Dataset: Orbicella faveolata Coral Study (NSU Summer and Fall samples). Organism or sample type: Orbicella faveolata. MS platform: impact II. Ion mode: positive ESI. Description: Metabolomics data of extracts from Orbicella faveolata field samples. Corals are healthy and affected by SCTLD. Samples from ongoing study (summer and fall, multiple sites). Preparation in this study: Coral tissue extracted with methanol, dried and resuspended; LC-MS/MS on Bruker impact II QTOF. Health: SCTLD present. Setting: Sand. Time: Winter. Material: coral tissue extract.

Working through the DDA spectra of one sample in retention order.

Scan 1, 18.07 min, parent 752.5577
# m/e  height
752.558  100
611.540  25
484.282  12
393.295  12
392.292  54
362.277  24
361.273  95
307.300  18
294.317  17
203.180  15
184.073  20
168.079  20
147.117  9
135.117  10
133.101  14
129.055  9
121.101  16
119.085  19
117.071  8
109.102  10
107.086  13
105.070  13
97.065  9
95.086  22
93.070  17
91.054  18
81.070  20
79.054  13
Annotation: Ion formula C43H79NO7P+; adduct and structure open. Likely class: Glycerophospholipids.
Assigned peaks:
- 79.054 C6H7+
- 81.070 C6H9+
- 91.054 C7H7+
- 93.070 C7H9+
- 95.086 C7H11+
- 97.065 C6H9O+
- 105.070 C8H9+
- 107.086 C8H11+
- 109.102 C8H13+
- 117.071 C9H9+
- 119.085 C9H11+
- 121.101 C9H13+
- 129.055 C6H9O3+
- 133.101 C10H13+
- 135.117 C10H15+
- 147.117 C11H15+
- 168.079 C5H15NO3P+
- 184.073 C5H15NO4P+
- 203.180 C15H23+
- 294.317 C20H40N+
- 307.300 C21H39O+
- 361.273 C23H37O3+
- 392.292 C20H43NO4P+
- 484.282 C25H43NO6P+
- 611.540 C41H71O3+
- 752.558 C43H79NO7P+ (precursor)

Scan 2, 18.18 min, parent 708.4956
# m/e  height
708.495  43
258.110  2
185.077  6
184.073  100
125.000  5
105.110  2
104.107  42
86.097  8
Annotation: Level 3: PC O-32:6 | C40H70NO7P | [M+H]+.
Assigned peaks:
- 86.097 C5H12N+
- 104.107 C5H14NO+
- 125.000 C2H6O4P+
- 184.073 C5H15NO4P+
- 708.495 C40H71NO7P+ (precursor)

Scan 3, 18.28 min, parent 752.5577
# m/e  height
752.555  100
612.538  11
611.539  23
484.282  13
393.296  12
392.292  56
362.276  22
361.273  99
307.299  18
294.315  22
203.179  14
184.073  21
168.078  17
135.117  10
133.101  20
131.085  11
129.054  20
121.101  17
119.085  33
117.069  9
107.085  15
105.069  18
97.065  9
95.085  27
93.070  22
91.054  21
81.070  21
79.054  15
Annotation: Level 4: C43H79NO7P+.
Assigned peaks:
- 79.054 C6H7+
- 81.070 C6H9+
- 91.054 C7H7+
- 93.070 C7H9+
- 95.085 C7H11+
- 97.065 C6H9O+
- 105.069 C8H9+
- 107.085 C8H11+
- 117.069 C9H9+
- 119.085 C9H11+
- 121.101 C9H13+
- 129.054 C6H9O3+
- 131.085 C10H11+
- 133.101 C10H13+
- 135.117 C10H15+
- 168.078 C5H15NO3P+
- 184.073 C5H15NO4P+
- 294.315 C20H40N+
- 307.299 C21H39O+
- 361.273 C23H37O3+
- 392.292 C20H43NO4P+
- 484.282 C25H43NO6P+
- 611.539 C41H71O3+
- 612.538 C40H70NO3+
- 752.555 C43H79NO7P+ (precursor)

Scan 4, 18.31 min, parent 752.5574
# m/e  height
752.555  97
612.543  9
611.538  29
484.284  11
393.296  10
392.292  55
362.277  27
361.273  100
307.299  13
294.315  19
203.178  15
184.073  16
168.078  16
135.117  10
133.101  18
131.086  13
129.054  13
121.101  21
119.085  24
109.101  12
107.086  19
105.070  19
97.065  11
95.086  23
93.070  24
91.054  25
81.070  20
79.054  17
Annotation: Level 4: C43H79NO7P+.
Assigned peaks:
- 79.054 C6H7+
- 81.070 C6H9+
- 91.054 C7H7+
- 93.070 C7H9+
- 95.086 C7H11+
- 97.065 C6H9O+
- 105.070 C8H9+
- 107.086 C8H11+
- 109.101 C8H13+
- 119.085 C9H11+
- 121.101 C9H13+
- 129.054 C6H9O3+
- 131.086 C10H11+
- 133.101 C10H13+
- 135.117 C10H15+
- 168.078 C5H15NO3P+
- 184.073 C5H15NO4P+
- 294.315 C20H40N+
- 307.299 C21H39O+
- 361.273 C23H37O3+
- 392.292 C20H43NO4P+
- 484.284 C25H43NO6P+
- 752.555 C43H79NO7P+ (precursor)

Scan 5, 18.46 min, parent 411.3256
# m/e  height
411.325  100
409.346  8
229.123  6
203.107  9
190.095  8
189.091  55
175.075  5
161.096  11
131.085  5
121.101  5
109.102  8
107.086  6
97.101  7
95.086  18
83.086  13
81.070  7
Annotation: Ion formula C28H43O2+; adduct and structure open.
Assigned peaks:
- 81.070 C6H9+
- 83.086 C6H11+
- 95.086 C7H11+
- 97.101 C7H13+
- 107.086 C8H11+
- 109.102 C8H13+
- 121.101 C9H13+
- 131.085 C10H11+
- 161.096 C11H13O+
- 175.075 C11H11O2+
- 189.091 C12H13O2+
- 203.107 C13H15O2+
- 229.123 C15H17O2+
- 411.325 C28H43O2+ (precursor)

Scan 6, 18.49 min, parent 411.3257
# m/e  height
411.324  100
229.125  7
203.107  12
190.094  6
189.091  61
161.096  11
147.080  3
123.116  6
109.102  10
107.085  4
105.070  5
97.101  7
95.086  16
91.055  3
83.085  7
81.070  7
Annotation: Ion formula C28H43O2+; adduct and structure open.
Assigned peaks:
- 81.070 C6H9+
- 83.085 C6H11+
- 91.055 C7H7+
- 95.086 C7H11+
- 97.101 C7H13+
- 105.070 C8H9+
- 109.102 C8H13+
- 147.080 C10H11O+
- 161.096 C11H13O+
- 189.091 C12H13O2+
- 203.107 C13H15O2+
- 411.324 C28H43O2+ (precursor)
Candidates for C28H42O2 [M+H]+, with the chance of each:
- CC(C)C(C)CCC(C)C1CCC2C3=C(CCC21C)C1(C)CCC(=O)CC1=CC3=O (in silico) (10%)
- CC(C)C(C)CCC(C)C1CCC2C3=CC(=O)C4=CC(=O)CCC4(C)C3CCC21C (in silico) (6%)
- not listed (84%)

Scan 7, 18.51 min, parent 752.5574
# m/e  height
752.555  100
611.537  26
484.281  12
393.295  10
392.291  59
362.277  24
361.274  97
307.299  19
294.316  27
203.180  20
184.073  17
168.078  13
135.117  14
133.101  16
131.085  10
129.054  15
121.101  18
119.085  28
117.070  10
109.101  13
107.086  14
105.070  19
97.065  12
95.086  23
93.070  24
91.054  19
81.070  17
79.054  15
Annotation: Precursor ion composition C43H79NO7P+; no structure assigned.
Assigned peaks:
- 79.054 C6H7+
- 81.070 C6H9+
- 91.054 C7H7+
- 93.070 C7H9+
- 95.086 C7H11+
- 97.065 C6H9O+
- 105.070 C8H9+
- 107.086 C8H11+
- 109.101 C8H13+
- 117.070 C9H9+
- 119.085 C9H11+
- 121.101 C9H13+
- 129.054 C6H9O3+
- 131.085 C10H11+
- 133.101 C10H13+
- 135.117 C10H15+
- 168.078 C5H15NO3P+
- 184.073 C5H15NO4P+
- 203.180 C15H23+
- 294.316 C20H40N+
- 307.299 C21H39O+
- 361.274 C23H37O3+
- 392.291 C24H40O4+•
- 752.555 C43H79NO7P+ (precursor)

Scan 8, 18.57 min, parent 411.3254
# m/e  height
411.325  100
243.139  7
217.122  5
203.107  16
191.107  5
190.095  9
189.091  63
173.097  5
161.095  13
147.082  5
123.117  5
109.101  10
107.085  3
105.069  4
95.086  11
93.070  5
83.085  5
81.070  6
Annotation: Ion formula C28H43O2+; adduct and structure open.
Assigned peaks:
- 81.070 C6H9+
- 83.085 C6H11+
- 93.070 C7H9+
- 95.086 C7H11+
- 105.069 C8H9+
- 107.085 C8H11+
- 109.101 C8H13+
- 123.117 C9H15+
- 161.095 C11H13O+
- 173.097 C12H13O+
- 189.091 C12H13O2+
- 191.107 C12H15O2+
- 203.107 C13H15O2+
- 217.122 C14H17O2+
- 243.139 C16H19O2+
- 411.325 C28H43O2+ (precursor)
Candidates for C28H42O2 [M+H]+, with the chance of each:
- CC(C)C(C)CCC(C)C1CCC2C3=C(CCC21C)C1(C)CCC(=O)CC1=CC3=O (in silico) (10%)
- CC(C)C(C)CCC(C)C1CCC2C3=CC(=O)C4=CC(=O)CCC4(C)C3CCC21C (in silico) (6%)
- not listed (84%)

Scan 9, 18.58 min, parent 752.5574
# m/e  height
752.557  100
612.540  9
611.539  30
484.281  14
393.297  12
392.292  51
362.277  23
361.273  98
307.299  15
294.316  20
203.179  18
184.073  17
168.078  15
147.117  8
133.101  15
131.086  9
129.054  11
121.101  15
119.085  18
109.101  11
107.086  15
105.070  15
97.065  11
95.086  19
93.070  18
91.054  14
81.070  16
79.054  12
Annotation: Ion formula C43H79NO7P+; adduct and structure open. Likely class: Glycerophospholipids.
Assigned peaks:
- 79.054 C6H7+
- 81.070 C6H9+
- 91.054 C7H7+
- 93.070 C7H9+
- 95.086 C7H11+
- 97.065 C6H9O+
- 105.070 C8H9+
- 107.086 C8H11+
- 109.101 C8H13+
- 119.085 C9H11+
- 121.101 C9H13+
- 129.054 C6H9O3+
- 131.086 C10H11+
- 133.101 C10H13+
- 147.117 C11H15+
- 168.078 C5H15NO3P+
- 184.073 C5H15NO4P+
- 203.179 C15H23+
- 294.316 C20H40N+
- 361.273 C23H37O3+
- 392.292 C20H43NO4P+
- 484.281 C25H43NO6P+
- 611.539 C41H71O3+
- 752.557 C43H79NO7P+ (precursor)

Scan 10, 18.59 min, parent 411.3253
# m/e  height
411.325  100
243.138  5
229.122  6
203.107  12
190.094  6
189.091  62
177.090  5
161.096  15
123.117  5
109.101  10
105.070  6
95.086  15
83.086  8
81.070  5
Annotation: Ion formula C28H43O2+; adduct and structure open.
Assigned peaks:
- 81.070 C6H9+
- 83.086 C6H11+
- 95.086 C7H11+
- 105.070 C8H9+
- 109.101 C8H13+
- 123.117 C9H15+
- 161.096 C11H13O+
- 177.090 C11H13O2+
- 189.091 C12H13O2+
- 203.107 C13H15O2+
- 229.122 C15H17O2+
- 243.138 C16H19O2+
- 411.325 C28H43O2+ (precursor)
Candidates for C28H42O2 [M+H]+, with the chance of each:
- CC(C)C(C)CCC(C)C1CCC2C3=C(CCC21C)C1(C)CCC(=O)CC1=CC3=O (in silico) (10%)
- CC(C)C(C)CCC(C)C1CCC2C3=CC(=O)C4=CC(=O)CCC4(C)C3CCC21C (in silico) (6%)
- not listed (84%)

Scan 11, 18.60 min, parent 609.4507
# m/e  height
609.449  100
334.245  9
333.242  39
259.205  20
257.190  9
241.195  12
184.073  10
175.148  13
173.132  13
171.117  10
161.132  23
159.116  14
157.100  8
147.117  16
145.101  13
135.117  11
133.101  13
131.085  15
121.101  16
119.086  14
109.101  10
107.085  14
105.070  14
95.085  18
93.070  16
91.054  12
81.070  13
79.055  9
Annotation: Tentative composition C39H61O5+.
Assigned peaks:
- 79.055 C6H7+
- 81.070 C6H9+
- 91.054 C7H7+
- 93.070 C7H9+
- 95.085 C7H11+
- 105.070 C8H9+
- 107.085 C8H11+
- 109.101 C8H13+
- 119.086 C9H11+
- 121.101 C9H13+
- 131.085 C10H11+
- 133.101 C10H13+
- 135.117 C10H15+
- 145.101 C11H13+
- 147.117 C11H15+
- 157.100 C12H13+
- 159.116 C12H15+
- 161.132 C12H17+
- 171.117 C13H15+
- 173.132 C13H17+
- 175.148 C13H19+
- 184.073 C9H12O4+•
- 241.195 C18H25+
- 257.190 C18H25O+
- 333.242 C21H33O3+
- 609.449 C39H61O5+ (precursor)

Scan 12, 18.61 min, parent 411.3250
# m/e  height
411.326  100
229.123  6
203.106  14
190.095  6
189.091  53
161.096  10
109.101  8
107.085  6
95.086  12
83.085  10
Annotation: Ion formula C28H43O2+; adduct and structure open.
Assigned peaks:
- 83.085 C6H11+
- 95.086 C7H11+
- 107.085 C8H11+
- 109.101 C8H13+
- 161.096 C11H13O+
- 189.091 C12H13O2+
- 203.106 C13H15O2+
- 229.123 C15H17O2+
- 411.326 C28H43O2+ (precursor)
Candidates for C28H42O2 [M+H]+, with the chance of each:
- CC(C)C(C)CCC(C)C1CCC2C3=C(CCC21C)C1(C)CCC(=O)CC1=CC3=O (in silico) (10%)
- CC(C)C(C)CCC(C)C1CCC2C3=CC(=O)C4=CC(=O)CCC4(C)C3CCC21C (in silico) (6%)
- not listed (84%)

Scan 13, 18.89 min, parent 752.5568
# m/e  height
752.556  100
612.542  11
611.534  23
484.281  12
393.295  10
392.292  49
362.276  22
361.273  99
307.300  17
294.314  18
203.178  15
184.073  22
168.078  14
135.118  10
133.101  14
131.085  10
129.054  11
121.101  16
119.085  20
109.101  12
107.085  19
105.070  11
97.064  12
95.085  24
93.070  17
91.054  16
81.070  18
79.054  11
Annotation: Ion formula C43H79NO7P+; adduct and structure open. Likely class: Glycerophospholipids.
Assigned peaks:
- 79.054 C6H7+
- 81.070 C6H9+
- 91.054 C7H7+
- 93.070 C7H9+
- 95.085 C7H11+
- 97.064 C6H9O+
- 105.070 C8H9+
- 107.085 C8H11+
- 109.101 C8H13+
- 119.085 C9H11+
- 121.101 C9H13+
- 129.054 C6H9O3+
- 131.085 C10H11+
- 133.101 C10H13+
- 135.118 C10H15+
- 168.078 C9H12O3+•
- 184.073 C5H15NO4P+
- 307.300 C21H39O+
- 361.273 C23H37O3+
- 392.292 C20H43NO4P+
- 752.556 C43H79NO7P+ (precursor)

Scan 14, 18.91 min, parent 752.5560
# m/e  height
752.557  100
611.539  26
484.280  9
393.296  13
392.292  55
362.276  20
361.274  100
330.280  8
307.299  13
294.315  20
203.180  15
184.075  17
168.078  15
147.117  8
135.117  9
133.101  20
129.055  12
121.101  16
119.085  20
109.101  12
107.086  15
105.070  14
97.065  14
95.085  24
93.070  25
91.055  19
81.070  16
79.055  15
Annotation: Ion formula C43H79NO7P+; adduct and structure open. Likely class: Glycerophospholipids.
Assigned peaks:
- 79.055 C6H7+
- 81.070 C6H9+
- 91.055 C7H7+
- 93.070 C7H9+
- 95.085 C7H11+
- 97.065 C6H9O+
- 105.070 C8H9+
- 107.086 C8H11+
- 109.101 C8H13+
- 119.085 C9H11+
- 121.101 C9H13+
- 129.055 C6H9O3+
- 133.101 C10H13+
- 135.117 C10H15+
- 147.117 C11H15+
- 168.078 C5H15NO3P+
- 203.180 C15H23+
- 294.315 C20H40N+
- 307.299 C21H39O+
- 330.280 C22H36NO+
- 361.274 C23H37O3+
- 392.292 C24H40O4+•
- 611.539 C41H71O3+
- 752.557 C43H79NO7P+ (precursor)

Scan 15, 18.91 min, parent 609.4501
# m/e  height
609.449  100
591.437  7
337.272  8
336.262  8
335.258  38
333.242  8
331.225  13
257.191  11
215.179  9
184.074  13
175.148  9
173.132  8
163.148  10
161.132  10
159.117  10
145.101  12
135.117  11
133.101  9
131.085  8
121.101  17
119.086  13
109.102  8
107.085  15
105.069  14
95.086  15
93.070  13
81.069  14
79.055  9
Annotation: Formula only (level 4): C39H60O5, [M+H]+.
Assigned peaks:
- 79.055 C6H7+
- 81.069 C6H9+
- 93.070 C7H9+
- 95.086 C7H11+
- 105.069 C8H9+
- 107.085 C8H11+
- 109.102 C8H13+
- 119.086 C9H11+
- 121.101 C9H13+
- 131.085 C10H11+
- 133.101 C10H13+
- 135.117 C10H15+
- 145.101 C11H13+
- 159.117 C12H15+
- 161.132 C12H17+
- 163.148 C12H19+
- 173.132 C13H17+
- 175.148 C13H19+
- 184.074 C9H12O4+•
- 215.179 C16H23+
- 257.191 C18H25O+
- 333.242 C21H33O3+
- 335.258 C21H35O3+
- 609.449 C39H61O5+ (precursor)

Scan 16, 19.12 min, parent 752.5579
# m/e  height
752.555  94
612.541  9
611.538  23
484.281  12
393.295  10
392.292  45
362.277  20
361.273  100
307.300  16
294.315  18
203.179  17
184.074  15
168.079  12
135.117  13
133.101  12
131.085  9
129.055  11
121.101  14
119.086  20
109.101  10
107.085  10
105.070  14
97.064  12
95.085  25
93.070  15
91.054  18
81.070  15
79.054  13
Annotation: Precursor ion composition C43H79NO7P+; no structure assigned.
Assigned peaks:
- 79.054 C6H7+
- 81.070 C6H9+
- 91.054 C7H7+
- 93.070 C7H9+
- 95.085 C7H11+
- 97.064 C6H9O+
- 105.070 C8H9+
- 107.085 C8H11+
- 109.101 C8H13+
- 119.086 C9H11+
- 121.101 C9H13+
- 129.055 C6H9O3+
- 131.085 C10H11+
- 133.101 C10H13+
- 135.117 C10H15+
- 168.079 C5H15NO3P+
- 184.074 C5H15NO4P+
- 203.179 C15H23+
- 294.315 C20H40N+
- 307.300 C21H39O+
- 361.273 C23H37O3+
- 392.292 C20H43NO4P+
- 484.281 C25H43NO6P+
- 752.555 C43H79NO7P+ (precursor)

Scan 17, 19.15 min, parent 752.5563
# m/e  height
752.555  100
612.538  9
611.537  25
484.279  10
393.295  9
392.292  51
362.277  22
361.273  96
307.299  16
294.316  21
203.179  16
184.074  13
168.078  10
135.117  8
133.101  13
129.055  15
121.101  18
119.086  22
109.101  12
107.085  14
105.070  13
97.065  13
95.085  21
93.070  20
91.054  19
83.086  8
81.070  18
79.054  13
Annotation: Level 4: C43H79NO7P+.
Assigned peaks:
- 79.054 C6H7+
- 81.070 C6H9+
- 83.086 C6H11+
- 91.054 C7H7+
- 93.070 C7H9+
- 95.085 C7H11+
- 97.065 C6H9O+
- 105.070 C8H9+
- 107.085 C8H11+
- 109.101 C8H13+
- 119.086 C9H11+
- 121.101 C9H13+
- 129.055 C6H9O3+
- 133.101 C10H13+
- 135.117 C10H15+
- 168.078 C5H15NO3P+
- 184.074 C5H15NO4P+
- 294.316 C20H40N+
- 307.299 C21H39O+
- 361.273 C23H37O3+
- 392.292 C20H43NO4P+
- 752.555 C43H79NO7P+ (precursor)

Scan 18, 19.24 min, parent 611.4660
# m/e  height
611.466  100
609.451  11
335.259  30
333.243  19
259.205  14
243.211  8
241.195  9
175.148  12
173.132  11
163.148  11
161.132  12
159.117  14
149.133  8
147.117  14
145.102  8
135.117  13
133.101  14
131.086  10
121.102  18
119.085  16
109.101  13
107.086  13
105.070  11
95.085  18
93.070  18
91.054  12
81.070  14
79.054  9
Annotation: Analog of DG 36:6; mass difference -2.0157, -H2. So [M+H]+ of C39H62O5. The link is tentative.
Assigned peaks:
- 79.054 C6H7+
- 81.070 C6H9+
- 91.054 C7H7+
- 93.070 C7H9+
- 95.085 C7H11+
- 105.070 C8H9+
- 107.086 C8H11+
- 109.101 C8H13+
- 119.085 C9H11+
- 121.102 C9H13+
- 131.086 C10H11+
- 133.101 C10H13+
- 135.117 C10H15+
- 145.102 C11H13+
- 147.117 C11H15+
- 149.133 C11H17+
- 159.117 C12H15+
- 161.132 C12H17+
- 163.148 C12H19+
- 173.132 C13H17+
- 175.148 C13H19+
- 259.205 C18H27O+
- 333.243 C21H33O3+
- 335.259 C21H35O3+
- 611.466 C39H63O5+ (precursor)

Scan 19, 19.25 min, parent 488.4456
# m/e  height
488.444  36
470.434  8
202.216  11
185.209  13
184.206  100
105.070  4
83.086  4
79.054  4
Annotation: Tentative composition C32H58NO2+.
Assigned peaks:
- 83.086 C6H11+
- 105.070 C8H9+
- 184.206 C12H26N+
- 202.216 C12H28NO+
- 488.444 C32H58NO2+ (precursor)

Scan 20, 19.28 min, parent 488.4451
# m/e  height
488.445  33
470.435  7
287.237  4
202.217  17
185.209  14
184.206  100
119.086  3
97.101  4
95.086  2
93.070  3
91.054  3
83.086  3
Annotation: Tentative composition C32H58NO2+.
Assigned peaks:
- 184.206 C12H26N+
- 202.217 C12H28NO+
- 287.237 C20H31O+
- 488.445 C32H58NO2+ (precursor)

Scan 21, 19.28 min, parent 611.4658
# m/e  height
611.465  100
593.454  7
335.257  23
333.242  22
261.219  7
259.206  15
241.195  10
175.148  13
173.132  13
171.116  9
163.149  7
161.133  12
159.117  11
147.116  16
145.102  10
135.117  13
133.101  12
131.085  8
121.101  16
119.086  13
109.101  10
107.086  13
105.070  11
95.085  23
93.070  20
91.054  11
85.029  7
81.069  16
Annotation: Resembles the [M+H]+ spectrum of DG 36:6 (m/z 613.4827); the precursor differs by -H2. Ion C39H63O5+, neutral C39H62O5. The link is tentative.
Assigned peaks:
- 81.069 C6H9+
- 91.054 C7H7+
- 93.070 C7H9+
- 95.085 C7H11+
- 105.070 C8H9+
- 107.086 C8H11+
- 109.101 C8H13+
- 119.086 C9H11+
- 121.101 C9H13+
- 131.085 C10H11+
- 133.101 C10H13+
- 135.117 C10H15+
- 145.102 C11H13+
- 147.116 C11H15+
- 159.117 C12H15+
- 161.133 C12H17+
- 163.149 C12H19+
- 171.116 C13H15+
- 173.132 C13H17+
- 175.148 C13H19+
- 259.206 C18H27O+
- 333.242 C21H33O3+
- 335.257 C21H35O3+
- 611.465 C39H63O5+ (precursor)

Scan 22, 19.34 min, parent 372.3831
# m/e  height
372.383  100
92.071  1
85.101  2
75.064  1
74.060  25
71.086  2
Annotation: Ion C23H50NO2+, likely [M+H]+ of C23H49NO2; structure open.
Assigned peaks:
- 71.086 C5H11+
- 74.060 C3H8NO+
- 85.101 C6H13+
- 92.071 C3H10NO2+
- 372.383 C23H50NO2+ (precursor)
